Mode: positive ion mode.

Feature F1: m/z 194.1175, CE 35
* 72.0815 : 100 = C4H10N+ (C7H6O2 lost)
* 194.1178 : 41 = C11H16NO2+ precursor
* 123.0112 : 31
* 147.0804 : 22 = C10H11O+ (CH5NO lost)
* 135.0441 : 17 = C8H7O2+ (C3H9N lost)
* 71.0736 : 9
* 58.0659 : 6 = C3H8N+ (C8H8O2 lost)
* 141.0215 : 6
* 59.0499 : 3
* 148.1118 : 2
* 164.0376 : 2
* 166.1418 : 2
Result: The ion is C11H16NO2+. Eluted at 5.6 min.

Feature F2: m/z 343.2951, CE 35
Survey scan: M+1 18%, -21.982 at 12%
* 240.2321 : 100 = C15H30NO+ (C4H9NO2 lost)
* 211.9962 : 10
* 57.0708 : 3 = C4H9+
* 95.0861 : 2 = C7H11+
* 109.1017 : 2 = C8H13+
* 71.0863 : 2 = C5H11+
Result: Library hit: Lauramidopropyl betaine; C19H38N2O3; [M+H]+; CCCCCCCCCCCC(=O)NCCC[N+](C)(C)CC(=O)[O-]. Chain, branch and double-bond positions are not determined. Eluted at 5.6 min.

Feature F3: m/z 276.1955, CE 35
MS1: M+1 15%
* 234.1851 : 100 = C15H24NO+ (C2H2O lost)
* 276.1957 : 37 = C17H26NO2+ precursor
* 57.0707 : 16 = C4H9+
* 161.0961 : 16 = C11H13O+ (C6H13NO lost)
* 233.1900 : 14 = C16H25O+ (HNCO lost)
* 177.1275 : 11 = C12H17O+ (C5H9NO lost)
* 217.1587 : 7 = C15H21O+ (C2H5NO lost)
* 220.1332 : 6 = C13H18NO2+ (C4H8 lost)
* 259.1692 : 6 = C17H23O2+ (NH3 lost)
* 203.1067 : 4 = C13H15O2+ (C4H11N lost)
* 163.1118 : 4
* 178.1226 : 3
* 175.1116 : 2
Result: The ion is C17H26NO2+. Eluted at 5.6 min.
Structure candidates for C17H25NO2 [M+H]+, most likely first: 0.10 CC(C)(C)c1cc(C2CC(=O)N2)cc(C(C)(C)C)c1O (in silico); 0.03 3-(3,5-ditert-butyl-2-hydroxyphenyl)prop-2-enamide, CC(C)(C)c1cc(C=CC(N)=O)c(O)c(C(C)(C)C)c1; 0.87 none of these

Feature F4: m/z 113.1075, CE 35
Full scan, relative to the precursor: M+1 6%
* 70.0658 : 100 = C4H8N+ (C2H5N lost)
* 96.0812 : 76 = C6H10N+ (NH3 lost)
* 113.1076 : 65 = C6H13N2+ precursor
* 58.0659 : 14 = C3H8N+ (C3H5N lost)
* 72.0815 : 8 = C4H10N+ (C2H3N lost)
* 56.0502 : 4 = C3H6N+ (C3H7N lost)
* 79.0549 : 4
* 81.0579 : 2
* 94.0655 : 2
Result: Likely formula C6H12N2 ([M+H]+, ion C6H13N2+). Eluted at 5.6 min.

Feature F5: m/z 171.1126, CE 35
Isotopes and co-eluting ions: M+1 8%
* 171.1128 : 100 = C8H15N2O2+ precursor
* 125.1075 : 54 = C7H13N2+ (CH2O2 lost)
* 89.0715 : 5 = C3H9N2O+ (C5H6O lost)
* 72.0451 : 4 = C3H6NO+ (C5H9NO lost)
* 154.0860 : 2 = C8H12NO2+ (NH3 lost)
* 108.0811 : 1
* 83.0862 : 1
* 126.0915 : 1
Result: The ion is C8H15N2O2+. Eluted at 5.7 min.

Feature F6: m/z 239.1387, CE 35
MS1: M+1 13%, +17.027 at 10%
* 239.1388 : 100 = C12H19N2O3+ precursor
* 193.1336 : 87 = C11H17N2O+ (CH2O2 lost)
* 221.1284 : 23 = C12H17N2O2+ (H2O lost)
* 56.0503 : 17 = C3H6N+ (C9H13NO3 lost)
* 212.1282 : 15 = C11H18NO3+ (HCN lost)
* 165.1386 : 15 = C10H17N2+ (C2H2O3 lost)
* 176.1070 : 12 = C11H14NO+ (CH5NO2 lost)
* 148.1121 : 11 = C10H14N+ (C2H5NO3 lost)
* 166.1227 : 9 = C10H16NO+ (C2H3NO2 lost)
* 164.1072 : 6 = C10H14NO+ (C2H5NO2 lost)
* 194.1177 : 6 = C11H16NO2+ (CH3NO lost)
* 149.0960 : 3
* 220.9204 : 3
* 110.0603 : 2
* 128.0706 : 2
* 136.1122 : 2
* 170.0811 : 2
* 100.0396 : 2
Result: The ion is C12H19N2O3+. Eluted at 5.7 min.

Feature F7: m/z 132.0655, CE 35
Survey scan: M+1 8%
* 76.0399 : 100 = C2H6NO2+ (C3H4O lost)
* 57.0342 : 21 = C3H5O+ (C2H5NO2 lost)
* 111.0673 : 11
* 87.1182 : 10
Result: The ion is C5H10NO3+. Eluted at 5.7 min.

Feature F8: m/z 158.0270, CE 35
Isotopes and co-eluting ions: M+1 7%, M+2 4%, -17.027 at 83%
* 95.0496 : 100 = C6H7O+ (HNOS lost)
* 141.0004 : 58 = C6H5O2S+ (NH3 lost)
* 105.0451 : 33
* 72.0814 : 9
* 53.0394 : 8 = C4H5+ (C2H3NO2S lost)
* 98.0969 : 5
* 77.0392 : 4 = C6H5+ (H3NO2S lost)
Result: The ion is C6H8NO2S+. Class: Benzene and substituted derivatives. Eluted at 5.7 min.

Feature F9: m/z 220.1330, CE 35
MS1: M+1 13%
* 161.0961 : 100 = C11H13O+ (C2H5NO lost)
* 203.1065 : 7 = C13H15O2+ (NH3 lost)
* 217.9317 : 5
* 133.1013 : 4 = C10H13+ (C3H5NO2 lost)
* 164.1071 : 4 = C10H14NO+ (C3H4O lost)
* 220.1330 : 3 = C13H18NO2+ precursor
* 146.0728 : 2
Result: The ion is C13H18NO2+. Eluted at 5.8 min.

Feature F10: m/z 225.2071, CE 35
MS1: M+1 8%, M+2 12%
* 96.0813 : 100 = C6H10N+ (C6H15N3 lost)
* 208.1805 : 70 = C12H22N3+ (NH3 lost)
* 225.2071 : 64 = C12H25N4+ precursor
* 70.0658 : 20 = C4H8N+ (C8H17N3 lost)
* 139.1229 : 19 = C8H15N2+ (C4H10N2 lost)
* 208.1697 : 14
* 113.1077 : 13 = C6H13N2+ (C6H12N2 lost)
* 180.1747 : 9
* 182.1653 : 7 = C10H20N3+ (C2H5N lost)
* 87.0924 : 5 = C4H11N2+ (C8H14N2 lost)
* 102.0702 : 4
* 79.8734 : 4
* 79.9151 : 4
* 138.1283 : 4 = C9H16N+ (C3H9N3 lost)
* 165.1388 : 4 = C10H17N2+ (C2H8N2 lost)
* 149.0117 : 4
* 163.8821 : 4
* 102.0222 : 4
Result: Likely formula C12H24N4 ([M+H]+, ion C12H25N4+). Eluted at 5.8 min.
Structure candidates for C12H24N4 [M+H]+, most likely first: 0.14 CC1CC2NC(C)NC3NC(C)CC(N1)C23; 0.10 5,12-dimethyl-1,4,8,11-tetrazacyclotetradeca-4,11-diene, CC1=NCCNCCC(C)=NCCNCC1; 0.04 CC1CC2NC(C)CC3NC(C)CC(N1)N32; 0.72 none of these

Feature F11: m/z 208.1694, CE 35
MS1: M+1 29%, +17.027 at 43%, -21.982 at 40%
* 208.1697 : 100 = C13H22NO+ precursor
* 152.1070 : 76 = C9H14NO+ (C4H8 lost)
* 135.0803 : 20 = C9H11O+ (C4H11N lost)
* 96.0811 : 16 = C6H10N+ (C7H12O lost)
* 191.1183 : 6
* 76.9044 : 6
* 70.0657 : 6 = C4H8N+ (C9H14O lost)
* 57.0705 : 6 = C4H9+ (C9H13NO lost)
* 114.8668 : 5
* 60.0448 : 5 = C2H6NO+ (C11H16 lost)
* 93.0117 : 5
Result: The ion is C13H22NO+. Eluted at 5.8 min.
Structure candidates for C13H21NO [M+H]+, most likely first: 0.11 4-[2-(tert-butylamino)ethyl]-2-methylphenol, Cc1cc(CCNC(C)(C)C)ccc1O; 0.06 4-[3-(tert-butylamino)propyl]phenol, CC(C)(C)NCCCc1ccc(O)cc1; 0.83 none of these

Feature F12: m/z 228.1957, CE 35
* 95.0860 : 100 = C7H11+ (C6H15NO2 lost)
* 141.0004 : 79
* 109.1015 : 73 = C8H13+ (C5H13NO2 lost)
* 175.1481 : 62 = C13H19+ (2 H2O + NH3 lost)
* 83.0861 : 59 = C6H11+ (C7H15NO2 lost)
* 193.1588 : 56 = C13H21O+ (H2O + NH3 lost)
* 170.0270 : 54
* 81.0705 : 42 = C6H9+ (C7H17NO2 lost)
* 67.0549 : 41 = C5H7+ (C8H19NO2 lost)
* 228.1958 : 35 = C13H26NO2+ precursor
* 71.0498 : 25 = C4H7O+ (C9H19NO lost)
* 69.0706 : 23 = C5H9+ (C8H17NO2 lost)
* 97.1018 : 23 = C7H13+ (C6H13NO2 lost)
* 55.0550 : 18 = C4H7+ (C9H19NO2 lost)
* 95.0497 : 18 = C6H7O+ (C7H19NO lost)
* 119.0859 : 17 = C9H11+ (C4H15NO2 lost)
* 133.1013 : 15 = C10H13+ (C3H13NO2 lost)
* 210.1128 : 15
* 151.1481 : 14 = C11H19+ (C2H7NO2 lost)
* 111.0806 : 11 = C7H11O+ (C6H15NO lost)
* 172.0428 : 10
* 93.0705 : 10 = C7H9+ (C6H17NO2 lost)
* 123.1172 : 10 = C9H15+ (C4H11NO2 lost)
* 85.0655 : 10 = C5H9O+ (C8H17NO lost)
* 149.1326 : 9 = C11H17+ (C2H9NO2 lost)
* 212.1644 : 9 = C12H22NO2+ (CH4 lost)
* 80.0451 : 8
* 121.1015 : 8 = C9H13+ (C4H13NO2 lost)
* 127.9668 : 8
* 137.0961 : 8
* 106.0259 : 7
* 83.0033 : 7
Result: The ion is C13H26NO2+. Eluted at 5.8 min.

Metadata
Acquired on: Q Exactive
Sample: run type: standard; method: HILIC positive mode DDA; material: standard mix of compounds in water; sample source: Standards; chromatography: HILIC; SeQuant ZIC- pHILIC (150 x 2.1mm,5um)
Dataset: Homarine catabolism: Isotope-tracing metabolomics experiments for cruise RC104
